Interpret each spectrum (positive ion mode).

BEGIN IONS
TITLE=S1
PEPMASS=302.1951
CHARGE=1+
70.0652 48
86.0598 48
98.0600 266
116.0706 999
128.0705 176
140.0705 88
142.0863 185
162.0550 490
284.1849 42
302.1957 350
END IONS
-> Ion formula C15H28NO5+; adduct and structure open. Elutes at 3.2 min.
Peak assignments: 70.0652 C4H8N+ | 86.0598 C4H8NO+ | 98.0600 C5H8NO+ | 116.0706 C5H10NO2+ (loss of C10H18O3) | 128.0705 C6H10NO2+ (loss of C9H18O3) | 140.0705 C7H10NO2+ (loss of C8H18O3) | 142.0863 C7H12NO2+ (loss of C8H16O3) | 162.0550 C9H8NO2+ (loss of C6H20O3) | 284.1849 C15H26NO4+ (loss of H2O) | 302.1957 precursor

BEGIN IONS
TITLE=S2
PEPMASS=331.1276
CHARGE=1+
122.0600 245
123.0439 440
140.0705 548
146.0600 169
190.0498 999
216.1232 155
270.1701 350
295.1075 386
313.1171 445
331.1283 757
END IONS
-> Best ion formula, uncertain: C17H19N2O5+. Elutes at 3.1 min.
Peak assignments: 122.0600 C7H8NO+ | 123.0439 C7H7O2+ | 140.0705 C7H10NO2+ (loss of C10H9NO3) | 146.0600 C9H8NO+ (loss of C8H11NO4) | 190.0498 C10H8NO3+ (loss of C7H11NO2) | 295.1075 C17H15N2O3+ (loss of 2 H2O) | 313.1171 C17H17N2O4+ (loss of H2O) | 331.1283 precursor

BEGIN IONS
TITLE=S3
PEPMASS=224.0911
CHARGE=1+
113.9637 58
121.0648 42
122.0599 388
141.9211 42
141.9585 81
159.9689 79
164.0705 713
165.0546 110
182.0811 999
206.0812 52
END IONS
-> C11H14NO4+; most likely C11H13NO4 as [M+H]+. No structure assigned. Elutes at 3.2 min.
Ranked candidates for C11H13NO4 [M+H]+: 3-(3-acetamido-4-hydroxyphenyl)propanoic acid, CC(=O)Nc1cc(CCC(=O)O)ccc1O, p=26% | not listed, p=74%
Peak assignments: 121.0648 C8H9O+ (loss of C3H5NO3) | 122.0599 C7H8NO+ (loss of C4H6O3) | 164.0705 C9H10NO2+ (loss of C2H4O2) | 165.0546 C9H9O3+ (loss of C2H5NO) | 182.0811 C9H12NO3+ (loss of C2H2O) | 206.0812 C11H12NO3+ (loss of H2O)

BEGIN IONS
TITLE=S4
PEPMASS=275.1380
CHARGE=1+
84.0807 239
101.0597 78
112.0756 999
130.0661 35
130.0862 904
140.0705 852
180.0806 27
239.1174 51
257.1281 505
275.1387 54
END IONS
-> C15H19N2O3+; most likely C15H18N2O3 as [M+H]+. No structure assigned. Elutes at 3.1 min.
Ranked candidates for C15H18N2O3 [M+H]+: O=C(O)CCCCNCC(=O)c1c[nH]c2ccccc12 (in silico), p=10% | not listed, p=90%
Peak assignments: 84.0807 C5H10N+ (loss of C10H9NO3) | 101.0597 C5H9O2+ (loss of C10H10N2O) | 112.0756 C6H10NO+ (loss of C9H9NO2) | 130.0862 C6H12NO2+ (loss of C9H7NO) | 140.0705 C7H10NO2+ (loss of C8H9NO) | 239.1174 C15H15N2O+ (loss of 2 H2O) | 257.1281 C15H17N2O2+ (loss of H2O) | 275.1387 precursor

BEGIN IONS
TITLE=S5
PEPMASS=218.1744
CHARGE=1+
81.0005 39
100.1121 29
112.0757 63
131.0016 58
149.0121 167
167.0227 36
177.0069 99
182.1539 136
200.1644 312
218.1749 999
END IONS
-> C11H24NO3+; most likely C11H23NO3 as [M+H]+. No structure assigned. Elutes at 2.9 min.
Ranked candidates for C11H23NO3 [M+H]+: 9-(2-hydroxyethylamino)nonanoic acid, O=C(O)CCCCCCCCNCCO, p=51% | 8-(3-hydroxypropylamino)octanoic acid, O=C(O)CCCCCCCNCCCO, p=3% | 11-(hydroxyamino)undecanoic acid, O=C(O)CCCCCCCCCCNO, p=3% | not listed, p=43%
Peak assignments: 100.1121 C6H14N+ (loss of C5H10O3) | 112.0757 C6H10NO+ (loss of C5H14O2) | 182.1539 C11H20NO+ (loss of 2 H2O) | 200.1644 C11H22NO2+ (loss of H2O) | 218.1749 precursor

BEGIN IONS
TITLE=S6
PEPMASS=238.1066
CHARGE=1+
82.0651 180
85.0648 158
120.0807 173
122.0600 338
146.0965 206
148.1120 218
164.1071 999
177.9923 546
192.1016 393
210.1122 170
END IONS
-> Ion formula C12H16NO4+; adduct and structure open. Elutes at 3.1 min.
Ranked candidates for C12H15NO4 [M+H]+: Cc1ccc(C=O)n1CCCCC(=O)C(=O)O (in silico), p=9% | CC1OC(=O)C(n2c(C=O)ccc2CO)C1C, p=3% | not listed, p=88%
Peak assignments: 82.0651 C5H8N+ (loss of C7H8O4) | 85.0648 C5H9O+ (loss of C7H7NO3) | 120.0807 C8H10N+ (loss of C4H6O4) | 122.0600 C7H8NO+ (loss of C5H8O3) | 146.0965 C10H12N+ (loss of C2H4O4) | 148.1120 C10H14N+ (loss of C2H2O4) | 164.1071 C10H14NO+ (loss of C2H2O3) | 192.1016 C11H14NO2+ (loss of CH2O2) | 210.1122 C11H16NO3+ (loss of CO)

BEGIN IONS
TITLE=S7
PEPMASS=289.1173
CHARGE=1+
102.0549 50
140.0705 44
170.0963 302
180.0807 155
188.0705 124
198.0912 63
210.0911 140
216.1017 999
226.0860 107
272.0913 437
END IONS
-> Ion formula C15H17N2O4+; adduct and structure open. Elutes at 3.1 min.
Peak assignments: 102.0549 C4H8NO2+ (loss of C11H9NO2) | 140.0705 C7H10NO2+ (loss of C8H7NO2) | 170.0963 C12H12N+ (loss of C3H5NO4) | 180.0807 C13H10N+ (loss of C2H7NO4) | 188.0705 C11H10NO2+ (loss of C4H7NO2) | 198.0912 C13H12NO+ (loss of C2H5NO3) | 210.0911 C14H12NO+ (loss of CH5NO3) | 216.1017 C13H14NO2+ (loss of C2H3NO2) | 226.0860 C14H12NO2+ (loss of CH5NO2) | 272.0913 C15H14NO4+ (loss of NH3)

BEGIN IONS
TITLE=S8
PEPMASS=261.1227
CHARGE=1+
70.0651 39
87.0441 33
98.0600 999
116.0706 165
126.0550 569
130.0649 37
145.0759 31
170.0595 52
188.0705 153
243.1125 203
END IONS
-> C14H17N2O3+; most likely C14H16N2O3 as [M+H]+. No structure assigned. Elutes at 3.0 min.
Ranked candidates for C14H16N2O3 [M+H]+: O=C(O)CCCNCC(=O)c1c[nH]c2ccccc12 (in silico), p=13% | N-(4-acetylphenyl)-2-(2-oxopyrrolidin-1-yl)acetamide, CC(=O)c1ccc(NC(=O)CN2CCCC2=O)cc1, p=7% | not listed, p=80%
Peak assignments: 98.0600 C5H8NO+ (loss of C9H9NO2) | 116.0706 C5H10NO2+ (loss of C9H7NO) | 126.0550 C6H8NO2+ (loss of C8H9NO) | 170.0595 C11H8NO+ (loss of C3H9NO2) | 188.0705 C11H10NO2+ (loss of C3H7NO) | 243.1125 C14H15N2O2+ (loss of H2O)

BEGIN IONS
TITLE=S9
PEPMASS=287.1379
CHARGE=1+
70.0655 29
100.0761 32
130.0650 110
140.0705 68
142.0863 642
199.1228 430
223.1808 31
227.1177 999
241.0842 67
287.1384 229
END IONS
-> C16H19N2O3+; most likely C16H18N2O3 as [M+H]+. No structure assigned. Elutes at 3.2 min.
Peak assignments: 130.0650 C9H8N+ (loss of C7H11NO3) | 140.0705 C7H10NO2+ (loss of C9H9NO) | 142.0863 C7H12NO2+ (loss of C9H7NO) | 199.1228 C13H15N2+ (loss of C3H4O3) | 227.1177 C14H15N2O+ (loss of C2H4O2) | 287.1384 precursor

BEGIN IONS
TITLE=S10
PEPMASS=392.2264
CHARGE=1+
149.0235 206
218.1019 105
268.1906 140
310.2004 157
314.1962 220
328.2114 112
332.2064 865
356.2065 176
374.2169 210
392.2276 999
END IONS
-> C18H34NO8+; most likely C18H33NO8 as [M+H]+. No structure assigned. Elutes at 3.0 min.
Peak assignments: 149.0235 C8H5O3+ | 218.1019 C9H16NO5+ (loss of C9H18O3) | 268.1906 C15H26NO3+ (loss of C3H8O5) | 310.2004 C17H28NO4+ (loss of CH6O4) | 314.1962 C16H28NO5+ (loss of C2H6O3) | 328.2114 C17H30NO5+ (loss of CH2O2 + H2O) | 332.2064 C16H30NO6+ (loss of C2H4O2) | 356.2065 C18H30NO6+ (loss of 2 H2O) | 374.2169 C18H32NO7+ (loss of H2O) | 392.2276 precursor

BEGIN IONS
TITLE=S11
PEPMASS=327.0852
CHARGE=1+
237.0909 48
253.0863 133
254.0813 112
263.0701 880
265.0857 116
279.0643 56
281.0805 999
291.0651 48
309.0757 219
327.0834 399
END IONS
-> C18H15O6+; most likely C18H14O6 as [M+H]+. No structure assigned. Elutes at 3.2 min.
Peak assignments: 237.0909 C16H13O2+ (loss of C2H2O4) | 253.0863 C16H13O3+ (loss of C2H2O3) | 263.0701 C17H11O3+ (loss of CH2O2 + H2O) | 265.0857 C17H13O3+ (loss of CH2O3) | 279.0643 C17H11O4+ (loss of CH4O2) | 281.0805 C17H13O4+ (loss of CH2O2) | 291.0651 C18H11O4+ (loss of 2 H2O) | 309.0757 C18H13O5+ (loss of H2O) | 327.0834 precursor

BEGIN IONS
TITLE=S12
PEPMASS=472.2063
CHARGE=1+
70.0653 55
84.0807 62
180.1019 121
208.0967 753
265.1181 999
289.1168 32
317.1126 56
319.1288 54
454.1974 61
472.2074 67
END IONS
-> Ion formula C24H30N3O7+; adduct and structure open. Elutes at 3.0 min.
Peak assignments: 70.0653 C4H8N+ | 84.0807 C5H10N+ | 180.1019 C10H14NO2+ | 208.0967 C11H14NO3+ | 265.1181 C13H17N2O4+ | 317.1126 C16H17N2O5+ (loss of C8H13NO2) | 319.1288 C16H19N2O5+ (loss of C8H11NO2) | 454.1974 C24H28N3O6+ (loss of H2O) | 472.2074 precursor

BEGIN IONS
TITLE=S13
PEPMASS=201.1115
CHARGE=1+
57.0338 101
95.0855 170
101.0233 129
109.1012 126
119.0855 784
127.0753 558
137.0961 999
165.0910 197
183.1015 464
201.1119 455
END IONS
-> Ion formula C10H17O4+; adduct and structure open. Elutes at 3.2 min.
Peak assignments: 57.0338 C3H5O+ (loss of C7H12O3) | 95.0855 C7H11+ (loss of C3H6O4) | 101.0233 C4H5O3+ (loss of C6H12O) | 109.1012 C8H13+ (loss of C2H4O4) | 119.0855 C9H11+ (loss of CH6O4) | 127.0753 C7H11O2+ (loss of C3H6O2) | 137.0961 C9H13O+ (loss of CH2O2 + H2O) | 165.0910 C10H13O2+ (loss of 2 H2O) | 183.1015 C10H15O3+ (loss of H2O) | 201.1119 precursor

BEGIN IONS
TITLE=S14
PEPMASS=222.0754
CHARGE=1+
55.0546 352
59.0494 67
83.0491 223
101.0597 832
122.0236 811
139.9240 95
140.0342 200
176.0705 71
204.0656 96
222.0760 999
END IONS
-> Ion formula C11H12NO4+; adduct and structure open. This ion alone may not settle the call. Elutes at 3.1 min.
Peak assignments: 55.0546 C4H7+ (loss of C7H5NO4) | 59.0494 C3H7O+ (loss of C8H5NO3) | 83.0491 C5H7O+ (loss of C6H5NO3) | 101.0597 C5H9O2+ (loss of C6H3NO2) | 122.0236 C6H4NO2+ (loss of C5H8O2) | 140.0342 C6H6NO3+ (loss of C5H6O) | 176.0705 C10H10NO2+ (loss of CH2O2) | 204.0656 C11H10NO3+ (loss of H2O) | 222.0760 precursor

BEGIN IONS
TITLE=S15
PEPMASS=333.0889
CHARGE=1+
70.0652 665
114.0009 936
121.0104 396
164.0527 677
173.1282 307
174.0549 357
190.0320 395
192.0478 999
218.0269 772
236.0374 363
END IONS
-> C16H17N2O4S+; most likely C16H16N2O4S as [M+H]+. No structure assigned. Elutes at 2.9 min.
Ranked candidates for C16H18N2O5S [M+H-H2O]+: CC1(C)SC2C(NC(=O)C(O)c3ccccc3)C(=O)N2C1C(=O)O, p=11% | not listed, p=89%
Peak assignments: 70.0652 C4H8N+ | 114.0009 C4H4NOS+ | 121.0104 C7H5S+ | 164.0527 C9H10NS+ (loss of C7H7NO4) | 174.0549 C10H8NO2+ (loss of C6H9NO2S) | 190.0320 C10H8NOS+ (loss of C6H9NO3) | 192.0478 C10H10NOS+ (loss of C6H7NO3) | 218.0269 C11H8NO2S+ (loss of C5H9NO2) | 236.0374 C11H10NO3S+ (loss of C5H7NO)

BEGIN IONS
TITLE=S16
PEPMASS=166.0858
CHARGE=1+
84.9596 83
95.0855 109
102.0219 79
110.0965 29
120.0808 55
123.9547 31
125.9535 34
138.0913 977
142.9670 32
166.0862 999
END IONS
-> Ion formula C9H12NO2+; adduct and structure open. Elutes at 3.0 min.
Peak assignments: 95.0855 C7H11+ (loss of C2HNO2) | 120.0808 C8H10N+ (loss of CH2O2) | 138.0913 C8H12NO+ (loss of CO) | 166.0862 precursor

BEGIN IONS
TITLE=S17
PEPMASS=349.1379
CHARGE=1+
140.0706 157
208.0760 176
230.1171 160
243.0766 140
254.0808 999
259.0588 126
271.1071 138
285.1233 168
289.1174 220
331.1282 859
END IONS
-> C17H21N2O6+; most likely C17H20N2O6 as [M+H]+. No structure assigned. Elutes at 3.1 min.
Peak assignments: 140.0706 C7H10NO2+ | 208.0760 C14H10NO+ (loss of C3H11NO5) | 230.1171 C14H16NO2+ (loss of C3H5NO4) | 243.0766 C13H11N2O3+ (loss of C4H10O3) | 254.0808 C15H12NO3+ (loss of C2H9NO3) | 271.1071 C15H15N2O3+ (loss of C2H6O3) | 285.1233 C16H17N2O3+ (loss of CH2O2 + H2O) | 289.1174 C15H17N2O4+ (loss of C2H4O2) | 331.1282 C17H19N2O5+ (loss of H2O)

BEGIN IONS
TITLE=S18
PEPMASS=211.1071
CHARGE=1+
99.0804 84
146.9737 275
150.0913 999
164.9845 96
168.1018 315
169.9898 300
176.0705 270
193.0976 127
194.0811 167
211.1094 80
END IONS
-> C10H15N2O3+; most likely C10H14N2O3 as [M+H]+. No structure assigned. Elutes at 3.0 min.
Peak assignments: 99.0804 C6H11O+ (loss of C4H4N2O2) | 150.0913 C9H12NO+ (loss of CH3NO2) | 168.1018 C9H14NO2+ (loss of HNCO) | 176.0705 C10H10NO2+ (loss of H2O + NH3) | 193.0976 C10H13N2O2+ (loss of H2O) | 194.0811 C10H12NO3+ (loss of NH3) | 211.1094 precursor

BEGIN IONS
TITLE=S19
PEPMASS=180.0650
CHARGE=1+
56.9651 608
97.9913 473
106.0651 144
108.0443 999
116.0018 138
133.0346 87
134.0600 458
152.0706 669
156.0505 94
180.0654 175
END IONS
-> Ion formula C9H10NO3+; adduct and structure open. Elutes at 2.9 min.
Peak assignments: 106.0651 C7H8N+ (loss of C2H2O3) | 108.0443 C6H6NO+ (loss of C3H4O2) | 134.0600 C8H8NO+ (loss of CH2O2) | 152.0706 C8H10NO2+ (loss of CO) | 180.0654 precursor

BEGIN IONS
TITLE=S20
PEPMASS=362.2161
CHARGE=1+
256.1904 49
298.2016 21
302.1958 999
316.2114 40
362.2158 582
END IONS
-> C17H32NO7+; most likely C17H31NO7 as [M+H]+. No structure assigned. Elutes at 3.0 min.
Peak assignments: 256.1904 C14H26NO3+ (loss of C3H6O4) | 302.1958 C15H28NO5+ (loss of C2H4O2) | 316.2114 C16H30NO5+ (loss of CH2O2) | 362.2158 precursor

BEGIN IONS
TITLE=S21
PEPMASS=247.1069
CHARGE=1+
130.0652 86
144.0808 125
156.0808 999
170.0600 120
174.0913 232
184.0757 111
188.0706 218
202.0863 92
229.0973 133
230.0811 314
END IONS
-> C13H15N2O3+; most likely C13H14N2O3 as [M+H]+. No structure assigned. Elutes at 2.9 min.
Ranked candidates for C13H14N2O3 [M+H]+: O=C(O)C1Cc2c([nH]c3ccccc23)C(CO)N1, p=43% | 2-amino-5-(1H-indol-3-yl)-4-oxopentanoic acid, NC(CC(=O)Cc1c[nH]c2ccccc12)C(=O)O, p=4% | not listed, p=53%
Peak assignments: 130.0652 C9H8N+ (loss of C4H7NO3) | 144.0808 C10H10N+ (loss of C3H5NO3) | 156.0808 C11H10N+ (loss of C2H5NO3) | 170.0600 C11H8NO+ (loss of C2H7NO2) | 174.0913 C11H12NO+ (loss of C2H3NO2) | 184.0757 C12H10NO+ (loss of CH5NO2) | 188.0706 C11H10NO2+ (loss of C2H5NO) | 202.0863 C12H12NO2+ (loss of CH3NO) | 229.0973 C13H13N2O2+ (loss of H2O) | 230.0811 C13H12NO3+ (loss of NH3)

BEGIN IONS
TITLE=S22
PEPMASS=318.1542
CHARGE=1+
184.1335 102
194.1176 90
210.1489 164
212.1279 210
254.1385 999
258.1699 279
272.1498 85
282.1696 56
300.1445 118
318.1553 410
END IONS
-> C14H24NO7+; most likely C14H23NO7 as [M+H]+. No structure assigned. Likely class: Carboxylic acids and derivatives. Elutes at 3.0 min.
Peak assignments: 184.1335 C10H18NO2+ (loss of C4H6O5) | 194.1176 C11H16NO2+ (loss of C3H8O5) | 210.1489 C12H20NO2+ (loss of C2H4O5) | 212.1279 C11H18NO3+ (loss of C3H6O4) | 254.1385 C13H20NO4+ (loss of CH2O2 + H2O) | 272.1498 C13H22NO5+ (loss of CH2O2) | 300.1445 C14H22NO6+ (loss of H2O) | 318.1553 precursor

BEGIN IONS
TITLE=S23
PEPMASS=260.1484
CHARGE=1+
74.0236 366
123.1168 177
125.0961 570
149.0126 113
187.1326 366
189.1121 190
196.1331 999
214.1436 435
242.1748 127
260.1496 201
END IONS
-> C12H22NO5+; most likely C12H21NO5 as [M+H]+. No structure assigned. Elutes at 2.9 min.
Peak assignments: 74.0236 C2H4NO2+ (loss of C10H18O3) | 123.1168 C9H15+ (loss of C3H7NO5) | 125.0961 C8H13O+ (loss of C4H9NO4) | 187.1326 C10H19O3+ (loss of C2H3NO2) | 189.1121 C9H17O4+ (loss of C3H5NO) | 196.1331 C11H18NO2+ (loss of CH2O2 + H2O) | 214.1436 C11H20NO3+ (loss of CH2O2) | 260.1496 precursor

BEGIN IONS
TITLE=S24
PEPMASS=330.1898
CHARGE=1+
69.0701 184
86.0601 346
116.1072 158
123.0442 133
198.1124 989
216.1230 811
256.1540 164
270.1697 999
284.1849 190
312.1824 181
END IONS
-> C16H28NO6+; most likely C16H27NO6 as [M+H]+. No structure assigned. Elutes at 3.1 min.
Peak assignments: 69.0701 C5H9+ | 86.0601 C4H8NO+ | 116.1072 C6H14NO+ | 123.0442 C7H7O2+ | 198.1124 C10H16NO3+ (loss of C6H12O3) | 216.1230 C10H18NO4+ (loss of C6H10O2) | 256.1540 C13H22NO4+ (loss of C3H6O2) | 270.1697 C14H24NO4+ (loss of C2H4O2) | 284.1849 C15H26NO4+ (loss of CH2O2)

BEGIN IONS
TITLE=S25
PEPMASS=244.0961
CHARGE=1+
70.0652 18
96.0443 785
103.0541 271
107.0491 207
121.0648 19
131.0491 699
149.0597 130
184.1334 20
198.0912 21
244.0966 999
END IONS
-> Ion formula C14H14NO3+; adduct and structure open. Elutes at 3.1 min.
Ranked candidates for C14H14NO3 [M]+: 2-(3-hydroxypyridin-1-ium-1-yl)-3-phenylpropanoate, O=C(O)C(Cc1ccccc1)[n+]1cccc(O)c1, p=30% | not listed, p=70%
Peak assignments: 96.0443 C5H6NO+ (loss of C9H8O2) | 103.0541 C8H7+ (loss of C6H7NO3) | 107.0491 C7H7O+ (loss of C7H7NO2) | 131.0491 C9H7O+ (loss of C5H7NO2) | 149.0597 C9H9O2+ (loss of C5H5NO) | 244.0966 precursor

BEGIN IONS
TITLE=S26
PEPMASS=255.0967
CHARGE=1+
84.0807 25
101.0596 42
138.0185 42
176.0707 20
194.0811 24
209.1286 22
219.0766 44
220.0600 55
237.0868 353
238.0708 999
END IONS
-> Ion formula C11H15N2O5+; adduct and structure open. Elutes at 3.0 min.
Peak assignments: 101.0596 C5H9O2+ (loss of C6H6N2O3) | 138.0185 C6H4NO3+ (loss of C5H11NO2) | 219.0766 C11H11N2O3+ (loss of 2 H2O) | 220.0600 C11H10NO4+ (loss of H2O + NH3) | 237.0868 C11H13N2O4+ (loss of H2O) | 238.0708 C11H12NO5+ (loss of NH3)

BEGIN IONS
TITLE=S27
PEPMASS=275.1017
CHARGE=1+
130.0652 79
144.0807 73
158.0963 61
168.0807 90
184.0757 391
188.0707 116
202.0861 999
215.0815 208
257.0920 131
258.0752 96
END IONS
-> Formula C14H14N2O4 ([M+H]+), rings plus double bonds: 9. No structure assigned. Elutes at 3.1 min.
Peak assignments: 130.0652 C9H8N+ (loss of C5H7NO4) | 144.0807 C10H10N+ (loss of C4H5NO4) | 158.0963 C11H12N+ (loss of C3H3NO4) | 168.0807 C12H10N+ (loss of C2H5NO4) | 184.0757 C12H10NO+ (loss of C2H5NO3) | 188.0707 C11H10NO2+ (loss of C3H5NO2) | 202.0861 C12H12NO2+ (loss of C2H3NO2) | 215.0815 C12H11N2O2+ (loss of C2H4O2) | 257.0920 C14H13N2O3+ (loss of H2O) | 258.0752 C14H12NO4+ (loss of NH3)

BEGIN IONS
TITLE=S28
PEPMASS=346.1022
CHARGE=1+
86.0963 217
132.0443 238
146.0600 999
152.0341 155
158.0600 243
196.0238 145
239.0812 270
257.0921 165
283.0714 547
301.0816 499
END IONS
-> Ion formula C16H16N3O6+; adduct and structure open. Elutes at 2.9 min.
Peak assignments: 132.0443 C8H6NO+ | 146.0600 C9H8NO+ | 152.0341 C7H6NO3+ (loss of C9H10N2O3) | 158.0600 C10H8NO+ (loss of C6H8N2O5) | 196.0238 C8H6NO5+ (loss of C8H10N2O) | 239.0812 C14H11N2O2+ (loss of C2H5NO4) | 257.0921 C14H13N2O3+ (loss of C2H3NO3) | 283.0714 C15H11N2O4+ (loss of CH5NO2) | 301.0816 C15H13N2O5+ (loss of CH3NO)

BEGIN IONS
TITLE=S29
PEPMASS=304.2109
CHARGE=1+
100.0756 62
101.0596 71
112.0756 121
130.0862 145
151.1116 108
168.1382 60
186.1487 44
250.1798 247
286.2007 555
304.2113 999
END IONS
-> C15H30NO5+; most likely C15H29NO5 as [M+H]+. No structure assigned. Elutes at 3.1 min.
Peak assignments: 100.0756 C5H10NO+ | 101.0596 C5H9O2+ | 112.0756 C6H10NO+ (loss of C9H20O4) | 130.0862 C6H12NO2+ (loss of C9H18O3) | 151.1116 C10H15O+ (loss of C5H15NO4) | 168.1382 C10H18NO+ (loss of C5H12O4) | 186.1487 C10H20NO2+ (loss of C5H10O3) | 250.1798 C15H24NO2+ (loss of 3 H2O) | 286.2007 C15H28NO4+ (loss of H2O) | 304.2113 precursor

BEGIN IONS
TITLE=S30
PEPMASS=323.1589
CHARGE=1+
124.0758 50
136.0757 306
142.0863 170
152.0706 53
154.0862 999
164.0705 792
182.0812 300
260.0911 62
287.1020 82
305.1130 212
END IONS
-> Ion formula C16H23N2O5+; adduct and structure open. Elutes at 2.9 min.
Peak assignments: 124.0758 C7H10NO+ (loss of C9H13NO4) | 136.0757 C8H10NO+ (loss of C8H13NO4) | 142.0863 C7H12NO2+ (loss of C9H11NO3) | 152.0706 C8H10NO2+ (loss of C8H13NO3) | 154.0862 C8H12NO2+ (loss of C8H11NO3) | 164.0705 C9H10NO2+ (loss of C7H13NO3) | 182.0812 C9H12NO3+ (loss of C7H11NO2) | 260.0911 C14H14NO4+ (loss of C2H9NO)

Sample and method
Organism: Equus quagga boehmi
Acquired on: Q Exactive
Method: LC-MS/MS, Q Exactive, DDA
Extract: 50% methanol
Material: feces
Data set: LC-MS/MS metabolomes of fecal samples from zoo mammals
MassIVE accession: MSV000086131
